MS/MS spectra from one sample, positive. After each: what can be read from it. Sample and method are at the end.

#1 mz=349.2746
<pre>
349.274 (1.00) C22H37O3+ precursor
123.081 (0.76) C8H11O+
293.211 (0.61) C18H29O3+ loss of C4H8
179.143 (0.59) C12H19O+
151.111 (0.24) C10H15O+
294.215 (0.17)
331.261 (0.17)
109.066 (0.14)
124.081 (0.12)
137.097 (0.11) C9H13O+
109.101 (0.11) C8H13+
307.229 (0.10)
149.095 (0.10) C10H13O+
193.161 (0.10)
180.149 (0.09)
135.082 (0.08)
149.133 (0.07) C11H17+
159.117 (0.07) C12H15+
</pre>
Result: Ion formula C22H37O3+; adduct and structure open. RT = 10.5 min

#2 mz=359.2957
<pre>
135.117 (1.00) C10H15+
149.132 (0.88) C11H17+
163.148 (0.75) C12H19+
359.296 (0.53) C24H39O2+ precursor
121.101 (0.50) C9H13+
107.086 (0.45) C8H11+
109.102 (0.43) C8H13+
147.117 (0.42) C11H15+
195.139 (0.38) C12H19O2+
177.163 (0.35) C13H21+
189.164 (0.35) C14H21+
95.086 (0.34) C7H11+
203.181 (0.33)
133.101 (0.33) C10H13+
175.148 (0.27) C13H19+
249.185 (0.27) C16H25O2+
163.113 (0.23) C11H15O+
159.116 (0.23) C12H15+
</pre>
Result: Ion formula C24H39O2+; adduct and structure open. Likely class: Steroids and steroid derivatives. RT = 9.8 min

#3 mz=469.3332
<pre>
469.333 (1.00) C30H45O4+ precursor
423.325 (0.14) C29H43O2+ loss of CH2O2
189.165 (0.13) C14H21+
317.212 (0.12) C20H29O3+
217.160 (0.10) C15H21O+
235.169 (0.07) C15H23O2+
233.155 (0.07)
149.096 (0.07) C10H13O+
175.148 (0.07) C13H19+
121.102 (0.07) C9H13+
271.208 (0.06)
205.159 (0.06) C14H21O+
424.331 (0.05)
187.148 (0.05) C14H19+
173.134 (0.05)
207.175 (0.04) C14H23O+
405.316 (0.04) C29H41O+ loss of CH2O2 + H2O
215.144 (0.04) C15H19O+
</pre>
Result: Ion formula C30H45O4+; adduct and structure open. RT = 10.4 min

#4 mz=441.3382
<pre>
189.164 (1.00) C14H21+
203.181 (0.97) C15H23+
149.132 (0.81) C11H17+
133.101 (0.64) C10H13+
201.165 (0.59) C15H21+
119.084 (0.54)
163.150 (0.42)
147.118 (0.39)
175.148 (0.39) C13H19+
191.180 (0.37) C14H23+
187.151 (0.35)
161.132 (0.34) C12H17+
159.117 (0.33) C12H15+
135.117 (0.27) C10H15+
95.086 (0.26) C7H11+
121.102 (0.24) C9H13+
249.186 (0.24) C16H25O2+
207.177 (0.23)
</pre>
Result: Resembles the [M+H-H2O]+ spectrum of Oleanolic acid (CC1(C)CCC2(C(=O)O)CCC3(C)C(=CCC4C5(C)CCC(O)C(C)(C)C5CCC43C)C2C1, m/z 439.3571); the precursor differs by +O -CH2. Ion formula C29H45O3+. The scaffold is a hypothesis. RT = 11.6 min

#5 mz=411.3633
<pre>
191.178 (1.00) C14H23+
147.116 (0.99) C11H15+
189.163 (0.94) C14H21+
135.117 (0.93) C10H15+
109.102 (0.90) C8H13+
203.181 (0.84) C15H23+
161.133 (0.78) C12H17+
133.102 (0.68) C10H13+
149.133 (0.66) C11H17+
175.150 (0.62)
159.118 (0.57)
177.164 (0.51) C13H21+
107.085 (0.47) C8H11+
95.085 (0.47) C7H11+
123.116 (0.46) C9H15+
411.364 (0.44) C29H47O+ precursor
163.149 (0.43) C12H19+
121.101 (0.40) C9H13+
</pre>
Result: Likely formula C29H46O ([M+H]+, ion C29H47O+). RT = 12.0 min.
Chance of each structure for C29H46O [M+H]+: CC1(C)CCC2CCC3(C)C(=CCC4C5(C)CCC(=O)C(C)(C)C5CCC43C)C2C1 0.29 | CC1CCC2(C)CCC3(C)C(=CCC4C5(C)CCC(=O)C(C)C5CCC43C)C2C1C 0.03 | none of these 0.68

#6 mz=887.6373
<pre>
455.313 (1.00)
456.319 (0.32)
457.324 (0.16)
141.055 (0.09) C7H9O3+
531.258 (0.08)
173.085 (0.07)
454.297 (0.07)
155.071 (0.07) C8H11O3+
375.251 (0.07)
453.314 (0.07)
513.272 (0.06)
390.191 (0.06)
455.261 (0.06)
532.267 (0.06)
113.056 (0.06) C4H10NaO2+
527.259 (0.06) C28H40NaO8+
531.374 (0.06)
265.074 (0.06)
</pre>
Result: Likely formula C27H44O4 ([2M+Na]+, ion C54H88NaO8+). Another ion of the same compound would help confirm this. RT = 10.1 min

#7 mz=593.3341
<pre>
301.156 (1.00) C17H21N2O3+
180.104 (0.39)
302.160 (0.20)
466.235 (0.07)
303.168 (0.06) C12H23N4O5+
181.107 (0.06)
467.239 (0.04)
305.188 (0.04) C17H25N2O3+
299.141 (0.03)
591.377 (0.03)
124.076 (0.03)
470.269 (0.03)
300.142 (0.02)
591.416 (0.02)
273.161 (0.02)
345.178 (0.02)
304.173 (0.02)
241.136 (0.02)
</pre>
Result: Likely formula C33H44N4O6 ([M+H]+, ion C33H45N4O6+). Likely class: Tetrapyrroles and derivatives. RT = 9.9 min.
Chance of each structure for C33H44N4O6 [M+H]+: Urobilinogen, CCC1=C(C)C(Cc2[nH]c(Cc3[nH]c(CC4NC(=O)C(C)=C4CC)c(C)c3CCC(=O)O)c(CCC(=O)O)c2C)NC1=O 0.45 | none of these 0.55

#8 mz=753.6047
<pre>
359.297 (1.00) C24H39O2+
360.299 (0.22)
341.285 (0.16) C24H37O+
323.275 (0.11) C24H35+
149.133 (0.11) C11H17+
195.139 (0.10) C12H19O2+
163.149 (0.09) C12H19+
249.186 (0.09) C16H25O2+
263.202 (0.07) C17H27O2+
177.165 (0.07) C13H21+
135.117 (0.07) C10H15+
209.154 (0.06) C13H21O2+
223.170 (0.04) C14H23O2+
181.123 (0.04) C11H17O2+
109.101 (0.04)
361.301 (0.04)
342.289 (0.04)
235.170 (0.04)
</pre>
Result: Ion formula C48H81O6+; adduct and structure open. RT = 10.0 min

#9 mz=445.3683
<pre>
165.092 (1.00) C10H13O2+
203.108 (0.14) C13H15O2+
166.095 (0.12)
137.096 (0.07) C9H13O+
177.092 (0.06) C11H13O2+
191.107 (0.03)
149.096 (0.03)
189.091 (0.03)
427.358 (0.03)
109.102 (0.02)
231.138 (0.02)
204.112 (0.02)
178.096 (0.02)
217.124 (0.01)
428.359 (0.01)
190.097 (0.01)
205.125 (0.01)
175.113 (0.01)
</pre>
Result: Ion formula C29H49O3+; adduct and structure open. RT = 11.3 min

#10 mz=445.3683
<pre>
149.096 (1.00) C10H13O+
150.100 (0.21)
151.077 (0.12)
165.089 (0.08)
121.102 (0.06) C9H13+
151.106 (0.06)
225.170 (0.06)
163.142 (0.06)
171.116 (0.06) C13H15+
409.334 (0.06)
443.346 (0.05)
159.119 (0.05)
161.130 (0.05)
340.219 (0.05)
297.119 (0.04)
255.209 (0.04)
147.038 (0.04)
123.119 (0.04)
</pre>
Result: Ion formula C29H49O3+; adduct and structure open. RT = 10.0 min

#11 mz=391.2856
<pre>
137.060 (1.00) C8H9O2+
177.092 (0.42) C11H13O2+
191.112 (0.21)
138.068 (0.16) C8H10O2+•
163.077 (0.15)
165.093 (0.12)
105.067 (0.11)
161.097 (0.11) C11H13O+
192.106 (0.10)
373.279 (0.09)
178.096 (0.09)
174.103 (0.08)
371.191 (0.08)
177.172 (0.08)
249.224 (0.07)
198.097 (0.07)
375.155 (0.07)
321.214 (0.07)
</pre>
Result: Ion formula C24H39O4+; adduct and structure open. RT = 10.7 min

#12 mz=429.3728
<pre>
149.097 (1.00) C10H13O+
151.076 (0.16) C9H11O2+
150.100 (0.11)
255.212 (0.10) C19H27+
273.220 (0.06) C19H29O+
324.320 (0.06)
121.100 (0.05) C9H13+
165.090 (0.05) C10H13O2+
133.098 (0.04)
145.098 (0.04)
189.129 (0.04) C13H17O+
107.083 (0.04)
159.118 (0.04)
171.113 (0.04)
119.089 (0.04)
147.117 (0.04)
415.317 (0.04)
95.083 (0.03)
</pre>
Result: Ion formula C29H49O2+; adduct and structure open. RT = 10.2 min

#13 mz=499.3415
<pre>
499.341 (1.00) C29H48NaO5+ precursor
481.329 (0.27) C29H46NaO4+ loss of H2O
335.256 (0.14)
482.333 (0.12)
165.092 (0.07)
336.260 (0.03)
187.073 (0.03) C10H12NaO2+
483.337 (0.02)
480.319 (0.02)
166.095 (0.02)
351.224 (0.02)
497.321 (0.02)
497.296 (0.02)
333.212 (0.01)
182.090 (0.01)
497.361 (0.01)
160.076 (0.01)
337.260 (0.01)
</pre>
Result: Likely formula C29H48O5 ([M+Na]+, ion C29H48NaO5+). RT = 10.4 min.
Chance of each structure for C29H48O5 [M+Na]+: Cc1c(C)c2c(c(C)c1O)CCC(C)(CCCC(C)CCCC(C)(O)CCCC(C)C(=O)O)O2 (in silico) 0.16 | CC1=C(C)C(=O)C(CCC(C)(O)CCCC(C)CCCC(C)CCCC(C)C(=O)O)=C(C)C1=O 0.11 | none of these 0.73

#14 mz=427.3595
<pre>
165.092 (1.00) C10H13O2+
205.123 (0.19) C13H17O2+
163.112 (0.16) C11H15O+
177.091 (0.13) C11H13O2+
191.106 (0.13) C12H15O2+
149.098 (0.12)
203.107 (0.11) C13H15O2+
219.139 (0.10) C14H19O2+
166.095 (0.09)
137.095 (0.08) C9H13O+
109.102 (0.07) C8H13+
175.109 (0.07)
135.080 (0.07) C9H11O+
173.134 (0.07) C13H17+
179.106 (0.06) C11H15O2+
145.105 (0.06)
189.131 (0.05)
161.096 (0.05) C11H13O+
</pre>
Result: Ion formula C29H47O2+; adduct and structure open. RT = 12.2 min.
Chance of each structure for C29H46O2 [M+H]+: CC(C)=CCCC(C)=CCCC(C)CCCC1(C)CCc2c(C)c(O)c(C)c(C)c2O1 0.42 | none of these 0.58

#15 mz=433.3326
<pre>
255.212 (1.00) C19H27+
273.223 (0.94) C19H29O+
147.117 (0.25) C11H15+
274.226 (0.24)
256.215 (0.21)
271.206 (0.20) C19H27O+
161.133 (0.18) C12H17+
415.321 (0.17) C27H43O3+ loss of H2O
253.196 (0.15)
159.118 (0.14) C12H15+
173.133 (0.10) C13H17+
357.281 (0.08) C24H37O2+ loss of C3H8O2
272.211 (0.07)
289.216 (0.06) C19H29O2+
133.102 (0.05) C10H13+
107.086 (0.05) C8H11+
145.103 (0.05)
416.322 (0.05)
</pre>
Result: Likely formula C27H44O4 ([M+H]+, ion C27H45O4+). RT = 9.9 min

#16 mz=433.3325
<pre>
273.221 (1.00) C19H29O+
255.211 (0.81) C19H27+
271.206 (0.38) C19H27O+
161.134 (0.36) C12H17+
274.225 (0.22)
256.214 (0.16)
147.117 (0.14) C11H15+
415.321 (0.14) C27H43O3+ loss of H2O
159.118 (0.14) C12H15+
253.198 (0.13)
433.335 (0.11) C27H45O4+ precursor
397.313 (0.09) C27H41O2+ loss of 2 H2O
145.099 (0.09)
173.131 (0.08)
113.059 (0.08) C6H9O2+
357.276 (0.08)
413.309 (0.08)
213.166 (0.08)
</pre>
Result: Ion formula C27H45O4+; adduct and structure open. RT = 10.3 min

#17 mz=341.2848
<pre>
323.273 (1.00) C24H35+ loss of H2O
213.163 (0.86) C16H21+
105.069 (0.67) C8H9+
159.116 (0.66) C12H15+
133.101 (0.59) C10H13+
145.101 (0.50) C11H13+
147.114 (0.49)
201.164 (0.48) C15H21+
107.085 (0.46) C8H11+
324.279 (0.46)
135.117 (0.45) C10H15+
161.133 (0.44) C12H17+
269.304 (0.42)
215.177 (0.42)
131.085 (0.41) C10H11+
227.181 (0.40) C17H23+
173.134 (0.39) C13H17+
341.283 (0.37) C24H37O+ precursor
</pre>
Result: Ion formula C24H37O+; adduct and structure open. RT = 9.8 min

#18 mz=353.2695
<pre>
165.127 (1.00) C11H17O+
335.258 (0.58) C21H35O3+ loss of H2O
289.253 (0.57) C20H33O+ loss of CH2O2 + H2O
317.246 (0.33) C21H33O2+ loss of 2 H2O
209.191 (0.27) C14H25O+
109.063 (0.25)
179.144 (0.20) C12H19O+
175.147 (0.20) C13H19+
279.198 (0.19)
123.117 (0.18) C9H15+
336.255 (0.17)
145.103 (0.17)
307.262 (0.16) C20H35O2+ loss of CH2O2
141.127 (0.15) C9H17O+
121.065 (0.14) C8H9O+
261.183 (0.14)
163.114 (0.14)
141.092 (0.13)
</pre>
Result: Likely formula C21H36O4 ([M+H]+, ion C21H37O4+). RT = 10.1 min

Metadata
Source: Homo sapiens
Acquired on: maXis
Study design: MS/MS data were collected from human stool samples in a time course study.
Method: maXis instrument, MS/MS
Material: stool
Dataset: Human Stool Study from Human Stool
Accession: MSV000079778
